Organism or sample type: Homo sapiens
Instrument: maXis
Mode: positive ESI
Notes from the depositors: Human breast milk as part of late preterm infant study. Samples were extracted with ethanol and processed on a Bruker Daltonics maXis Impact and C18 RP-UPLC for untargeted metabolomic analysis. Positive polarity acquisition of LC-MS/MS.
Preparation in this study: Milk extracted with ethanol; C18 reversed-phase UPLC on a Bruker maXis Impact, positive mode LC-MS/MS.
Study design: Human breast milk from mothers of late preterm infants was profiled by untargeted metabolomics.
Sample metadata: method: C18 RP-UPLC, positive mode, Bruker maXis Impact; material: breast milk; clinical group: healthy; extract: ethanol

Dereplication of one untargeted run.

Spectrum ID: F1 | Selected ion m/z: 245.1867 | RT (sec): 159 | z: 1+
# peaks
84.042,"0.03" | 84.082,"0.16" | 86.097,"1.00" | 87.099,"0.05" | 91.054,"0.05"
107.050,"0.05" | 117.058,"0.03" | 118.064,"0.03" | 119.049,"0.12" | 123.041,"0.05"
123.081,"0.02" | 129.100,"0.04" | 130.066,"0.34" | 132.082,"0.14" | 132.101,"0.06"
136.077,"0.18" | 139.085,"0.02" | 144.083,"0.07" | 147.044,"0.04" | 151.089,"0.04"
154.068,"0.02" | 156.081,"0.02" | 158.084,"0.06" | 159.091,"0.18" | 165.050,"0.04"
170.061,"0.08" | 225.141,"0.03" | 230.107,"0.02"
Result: Ion C12H25N2O3+, likely [M+H]+ of C12H24N2O3; structure open. Class: Carboxylic acids and derivatives.
Candidates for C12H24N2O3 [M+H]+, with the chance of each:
- 11% Leucylleucine, CC(C)CC(N)C(=O)NC(CC(C)C)C(=O)O
- 11% H-Leu-Ile-OH, CCC(C)C(NC(=O)C(N)CC(C)C)C(=O)O
- 4% H-Ile-Leu-OH, CCC(C)C(N)C(=O)NC(CC(C)C)C(=O)O
- 74% something else
Annotated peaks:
- 130.066: C9H8N+
- 119.049: C8H7O+
- 107.050: C7H7O+
- 91.054: C7H7+
- 86.097: C5H12N+
- 84.082: C5H10N+

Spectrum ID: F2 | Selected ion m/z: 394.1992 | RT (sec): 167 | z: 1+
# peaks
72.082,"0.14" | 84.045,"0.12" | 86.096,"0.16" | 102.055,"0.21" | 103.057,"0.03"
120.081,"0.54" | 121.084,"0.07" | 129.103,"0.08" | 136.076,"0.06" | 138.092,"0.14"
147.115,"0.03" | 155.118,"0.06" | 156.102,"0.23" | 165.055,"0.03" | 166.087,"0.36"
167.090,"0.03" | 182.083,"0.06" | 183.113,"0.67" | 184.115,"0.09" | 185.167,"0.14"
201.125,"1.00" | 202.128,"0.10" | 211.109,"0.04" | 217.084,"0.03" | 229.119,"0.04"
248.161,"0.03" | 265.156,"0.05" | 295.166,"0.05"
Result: C19H27N3O6, seen as [M+H]+. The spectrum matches Glu-Val-Phe, CC(C)C(NC(=O)C(N)CCC(=O)O)C(=O)NC(Cc1ccccc1)C(=O)O (MSI level 2). Belongs to Organic Polymers / Polypeptides.
Annotated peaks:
- 265.156: C14H21N2O3+ (piece *NC(C(=O)NC(Cc1ccccc1)C(=O)O)C(C)C)
- 229.119: C10H17N2O4+ (piece *C(=O)C(NC(=O)C(N)CCC(=O)O)C(C)C)
- 211.109: C10H15N2O3+
- 201.125: C9H17N2O3+ (piece *C(NC(=O)C(N)CCC(=O)O)C(C)C)
- 183.113: C9H15N2O2+
- 166.087: C9H12NO2+ (piece *NC(Cc1ccccc1)C(=O)O)
- 156.102: C8H14NO2+
- 155.118: C8H15N2O+
- 138.092: C8H12NO+
- 136.076: C8H10NO+
- 120.081: C8H10N+ phenylalanine immonium
- 102.055: C4H8NO2+ (piece *C(N)CCC(=O)O)
- 86.096: C5H12N+
- 84.045: C4H6NO+
- 72.082: C4H10N+ valine immonium

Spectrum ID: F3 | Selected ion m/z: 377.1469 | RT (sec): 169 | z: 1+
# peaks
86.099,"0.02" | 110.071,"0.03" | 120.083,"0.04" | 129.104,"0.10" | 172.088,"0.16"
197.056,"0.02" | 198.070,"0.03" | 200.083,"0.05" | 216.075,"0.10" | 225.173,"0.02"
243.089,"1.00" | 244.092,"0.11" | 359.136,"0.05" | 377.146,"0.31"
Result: Formula C17H20N4O6, ion [M+H]+. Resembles Riboflavin (Cc1cc2nc3c(=O)[nH]c(=O)nc-3n(CC(O)C(O)C(O)CO)c2cc1C) but not peak for peak; possibly an isomer.
Annotated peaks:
- 377.146: C17H21N4O6+ (precursor)
- 359.136: C17H19N4O5+ (H2O lost)
- 243.089: C12H11N4O2+
- 200.083: C11H10N3O+
- 172.088: C10H10N3+

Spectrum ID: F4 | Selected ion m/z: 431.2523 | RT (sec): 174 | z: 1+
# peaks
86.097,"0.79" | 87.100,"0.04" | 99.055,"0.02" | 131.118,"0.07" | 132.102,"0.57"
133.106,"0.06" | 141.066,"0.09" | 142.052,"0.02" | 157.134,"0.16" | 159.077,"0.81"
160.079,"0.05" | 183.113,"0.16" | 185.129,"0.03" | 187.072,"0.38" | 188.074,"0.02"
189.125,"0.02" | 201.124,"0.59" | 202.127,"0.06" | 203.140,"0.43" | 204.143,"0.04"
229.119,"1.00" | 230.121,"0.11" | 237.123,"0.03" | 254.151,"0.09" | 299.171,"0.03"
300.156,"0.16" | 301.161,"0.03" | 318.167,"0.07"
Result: Ion C19H35N4O7+, likely [M+H]+ of C19H34N4O7; structure open.
Annotated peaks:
- 318.167: C13H24N3O6+
- 300.156: C13H22N3O5+
- 254.151: C12H20N3O3+
- 229.119: C10H17N2O4+
- 203.140: C9H19N2O3+
- 201.124: C9H17N2O3+
- 187.072: C7H11N2O4+
- 183.113: C9H15N2O2+
- 159.077: C6H11N2O3+
- 157.134: C8H17N2O+
- 141.066: C6H9N2O2+
- 132.102: C6H14NO2+
- 131.118: C6H15N2O+
- 86.097: C5H12N+

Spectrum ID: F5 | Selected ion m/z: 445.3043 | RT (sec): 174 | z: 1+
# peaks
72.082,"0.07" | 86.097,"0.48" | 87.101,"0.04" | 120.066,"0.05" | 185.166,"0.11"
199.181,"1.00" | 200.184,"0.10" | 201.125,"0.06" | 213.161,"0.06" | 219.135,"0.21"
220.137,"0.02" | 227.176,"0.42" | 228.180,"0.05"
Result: Ion C21H41N4O6+, likely [M+H]+ of C21H40N4O6; structure open. Class: Polypeptides.
Annotated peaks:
- 227.176: C12H23N2O2+
- 219.135: C9H19N2O4+
- 213.161: C11H21N2O2+
- 201.125: C9H17N2O3+
- 199.181: C11H23N2O+
- 120.066: C4H10NO3+
- 86.097: C5H12N+
- 72.082: C4H10N+

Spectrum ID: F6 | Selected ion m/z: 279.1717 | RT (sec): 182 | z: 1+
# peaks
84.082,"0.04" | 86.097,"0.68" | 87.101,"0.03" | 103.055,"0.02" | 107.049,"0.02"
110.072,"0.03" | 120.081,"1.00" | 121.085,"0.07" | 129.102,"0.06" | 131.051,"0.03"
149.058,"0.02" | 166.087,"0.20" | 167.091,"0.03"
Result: H-Leu-Phe-OH, C15H22N2O3, [M+H]+, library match (level 2). SMILES CC(C)CC(N)C(=O)NC(Cc1ccccc1)C(=O)O A positional isomer or stereoisomer could give the same spectrum. Belongs to Organic acids and derivatives / Carboxylic acids and derivatives.
Annotated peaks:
- 166.087: C9H12NO2+
- 120.081: C8H10N+
- 86.097: C5H12N+
- 84.082: C5H10N+

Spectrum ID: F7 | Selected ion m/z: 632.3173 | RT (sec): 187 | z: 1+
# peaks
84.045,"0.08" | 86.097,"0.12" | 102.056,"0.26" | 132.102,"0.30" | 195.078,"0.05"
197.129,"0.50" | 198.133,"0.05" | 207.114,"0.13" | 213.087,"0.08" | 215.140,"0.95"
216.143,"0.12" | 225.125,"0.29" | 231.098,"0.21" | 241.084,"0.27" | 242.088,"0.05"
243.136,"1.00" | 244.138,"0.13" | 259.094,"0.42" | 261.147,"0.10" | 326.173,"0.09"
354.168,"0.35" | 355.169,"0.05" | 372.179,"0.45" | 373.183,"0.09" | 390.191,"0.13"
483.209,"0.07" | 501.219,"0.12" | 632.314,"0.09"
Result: Ion C27H46N5O12+, likely [M+H]+ of C27H45N5O12; structure open. Class: Carboxylic acids and derivatives.
Annotated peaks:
- 632.314: C27H46N5O12+ (precursor)
- 501.219: C21H33N4O10+
- 483.209: C21H31N4O9+
- 390.191: C21H28NO6+
- 259.094: C10H15N2O6+
- 243.136: C14H17N3O+•
- 241.084: C13H11N3O2+•
- 231.098: C9H15N2O5+
- 225.125: C14H15N3+•
- 215.140: C10H19N2O3+
- 213.087: C9H13N2O4+
- 207.114: C11H15N2O2+
- 197.129: C10H17N2O2+
- 132.102: C6H14NO2+
- 102.056: C4H8NO2+
- 86.097: C5H12N+
- 84.045: C4H6NO+

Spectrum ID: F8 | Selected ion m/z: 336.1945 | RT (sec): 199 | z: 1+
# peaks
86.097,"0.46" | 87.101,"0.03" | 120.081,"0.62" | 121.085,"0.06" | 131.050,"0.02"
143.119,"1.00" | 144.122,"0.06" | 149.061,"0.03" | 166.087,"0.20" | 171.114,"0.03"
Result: Ion C17H26N3O4+, likely [M+H]+ of C17H25N3O4; structure open.
Candidates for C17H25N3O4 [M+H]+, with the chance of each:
- 20% Gly-Leu-Phe, CC(C)CC(NC(=O)CN)C(=O)NC(Cc1ccccc1)C(=O)O
- 5% Leu-Gly-Phe, CC(C)CC(N)C(=O)NCC(=O)NC(Cc1ccccc1)C(=O)O
- 4% Val-Ala-Phe, CC(NC(=O)C(N)C(C)C)C(=O)NC(Cc1ccccc1)C(=O)O
- 71% something else
Annotated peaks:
- 143.119: C7H15N2O+
- 120.081: C8H10N+
- 86.097: C5H12N+

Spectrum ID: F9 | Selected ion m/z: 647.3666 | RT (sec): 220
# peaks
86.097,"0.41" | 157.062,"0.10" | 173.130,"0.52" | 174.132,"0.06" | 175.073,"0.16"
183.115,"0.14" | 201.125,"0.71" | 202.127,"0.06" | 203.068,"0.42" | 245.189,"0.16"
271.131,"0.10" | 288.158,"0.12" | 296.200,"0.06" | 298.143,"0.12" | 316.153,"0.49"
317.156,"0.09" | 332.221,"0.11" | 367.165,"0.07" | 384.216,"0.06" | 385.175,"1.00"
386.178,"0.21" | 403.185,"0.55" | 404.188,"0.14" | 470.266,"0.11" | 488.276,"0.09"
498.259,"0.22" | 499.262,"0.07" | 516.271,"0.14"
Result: No confident match or formula.

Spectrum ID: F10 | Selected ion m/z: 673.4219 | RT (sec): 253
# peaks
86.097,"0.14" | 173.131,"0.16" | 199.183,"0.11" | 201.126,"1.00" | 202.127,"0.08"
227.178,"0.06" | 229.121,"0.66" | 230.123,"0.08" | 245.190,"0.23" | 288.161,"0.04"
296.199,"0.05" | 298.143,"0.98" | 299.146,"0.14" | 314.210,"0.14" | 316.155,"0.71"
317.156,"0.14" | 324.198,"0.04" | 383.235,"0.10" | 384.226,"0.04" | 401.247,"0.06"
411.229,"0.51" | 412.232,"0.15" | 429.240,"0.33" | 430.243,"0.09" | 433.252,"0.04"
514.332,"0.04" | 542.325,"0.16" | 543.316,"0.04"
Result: Unassigned.

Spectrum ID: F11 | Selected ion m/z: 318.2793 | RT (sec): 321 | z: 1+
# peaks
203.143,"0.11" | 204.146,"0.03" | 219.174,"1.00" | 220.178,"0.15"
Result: Composition C21H36NO+; not identified further.
Annotated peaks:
- 219.174: C15H23O+ (C6H13N lost)
- 203.143: C14H19O+

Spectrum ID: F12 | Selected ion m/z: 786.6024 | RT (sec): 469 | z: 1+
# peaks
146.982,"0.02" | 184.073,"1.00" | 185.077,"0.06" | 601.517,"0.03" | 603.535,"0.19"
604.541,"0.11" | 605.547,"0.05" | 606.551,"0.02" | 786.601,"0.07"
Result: Composition C44H85NO8P+; not identified further. Class: Glycerophospholipids.
Annotated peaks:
- 786.601: C44H85NO8P+ (precursor)
- 604.541: C35H75NO4P+
- 603.535: C39H71O4+
- 184.073: C5H15NO4P+

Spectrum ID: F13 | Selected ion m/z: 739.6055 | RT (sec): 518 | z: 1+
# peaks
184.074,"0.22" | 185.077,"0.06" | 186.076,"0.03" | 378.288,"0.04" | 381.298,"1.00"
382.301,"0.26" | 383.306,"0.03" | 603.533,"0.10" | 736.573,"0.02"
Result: Composition C42H84NaO8+; not identified further.
Annotated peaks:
- 184.074: C9H12O4+•

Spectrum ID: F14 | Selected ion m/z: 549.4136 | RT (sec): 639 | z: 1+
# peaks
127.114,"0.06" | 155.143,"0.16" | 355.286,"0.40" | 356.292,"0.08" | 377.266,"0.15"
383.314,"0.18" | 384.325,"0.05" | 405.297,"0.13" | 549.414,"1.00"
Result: Ion C31H58NaO6+, likely [M+Na]+ of C31H58O6; structure open. Class: Glycerolipids.
Annotated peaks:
- 549.414: C31H58NaO6+ (precursor)
- 405.297: C23H42NaO4+
- 377.266: C21H38NaO4+
- 355.286: C21H39O4+
- 155.143: C10H19O+

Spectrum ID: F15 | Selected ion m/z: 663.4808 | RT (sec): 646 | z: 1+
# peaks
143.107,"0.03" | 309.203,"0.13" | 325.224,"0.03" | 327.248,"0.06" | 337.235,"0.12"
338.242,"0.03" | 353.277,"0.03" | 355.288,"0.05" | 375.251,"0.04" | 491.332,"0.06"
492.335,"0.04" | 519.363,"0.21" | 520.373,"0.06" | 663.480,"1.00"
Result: Ion C37H68NaO8+, likely [M+Na]+ of C37H68O8; structure open.
Annotated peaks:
- 663.480: C37H68NaO8+ (precursor)
- 519.363: C29H52NaO6+
- 491.332: C27H48NaO6+
- 375.251: C21H36NaO4+
- 337.235: C18H34NaO4+
- 325.224: C15H33O7+
- 309.203: C16H30NaO4+
- 143.107: C8H15O2+
